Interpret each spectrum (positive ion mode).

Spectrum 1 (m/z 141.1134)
over 60%: 112.087 [C5H10N3+ (loss of CH3N)],141.113 [precursor]. 25 to 60%: 80.948,82.945,85.076 [C4H9N2+ (loss of C2H4N2)]. 5 to 25%: 58.066 [C3H8N+ (loss of C3H5N3)],71.061 [C3H7N2+ (loss of C3H6N2)],98.071 [C4H8N3+ (loss of C2H5N)],100.024,117.990,136.001. up to 5%: 58.954.
Assignment: C6H13N4+; most likely C6H12N4 as [M+H]+. No structure assigned. Likely class: Diazinanes. Elutes at 0.3 min.
Chance of each structure for C6H12N4 [M+H]+: Methenamine, C1N2CN3CN1CN(C2)C3, p=30%; 1,3,5,7-tetrazatricyclo[5.1.1.13,5]decane, C1N2CN1CN1CN(C1)C2, p=18%; 1,3,6,8-tetrazatricyclo[4.3.1.03,8]decane, C1CN2CN3CN1CN2C3, p=3%; other, p=49%

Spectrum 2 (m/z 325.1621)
over 60%: 325.162 [precursor]. 5 to 25%: 125.057 [C5H10NaO2+],135.078 [C7H12NaO+ (loss of C8H14O5)],213.074,223.094 [C10H16NaO4+ (loss of C5H10O2)]. up to 5%: 111.006 [C3H4NaO3+],121.908.
Assignment: C15H26NaO6+; most likely C15H26O6 as [M+Na]+. No structure assigned. Elutes at 5.1 min.

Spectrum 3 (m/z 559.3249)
over 60%: 415.245 [C23H36NaO5+ (loss of C7H12O3)]. 25 to 60%: 289.177 [C16H26NaO3+],499.303 [C28H44NaO6+ (loss of C2H4O2)]. 5 to 25%: 373.235 [C21H34NaO4+ (loss of C9H14O4)],559.323 [precursor]. up to 5%: 57.070 [C4H9+],191.068 [C9H12NaO3+],271.168 [C16H24NaO2+].
Assignment: C30H48NaO8+; most likely C30H48O8 as [M+Na]+. No structure assigned. Elutes at 8.0 min.

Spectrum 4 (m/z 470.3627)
over 60%: 229.086 [C14H13O3+],285.148 [C18H21O3+ (loss of C12H27N)]. 25 to 60%: 57.070 [C4H9+],187.075 [C12H11O2+]. 5 to 25%: 104.996,110.867,146.037,243.139 [C16H19O2+],341.211 [C22H29O3+ (loss of C8H19N)],353.862.
Assignment: C30H48NO3+; most likely C30H44O3 as [M+NH4]+. No structure assigned. Elutes at 8.9 min.

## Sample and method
Source given for the study: environmental samples
Instrument: Q Exactive
Preparation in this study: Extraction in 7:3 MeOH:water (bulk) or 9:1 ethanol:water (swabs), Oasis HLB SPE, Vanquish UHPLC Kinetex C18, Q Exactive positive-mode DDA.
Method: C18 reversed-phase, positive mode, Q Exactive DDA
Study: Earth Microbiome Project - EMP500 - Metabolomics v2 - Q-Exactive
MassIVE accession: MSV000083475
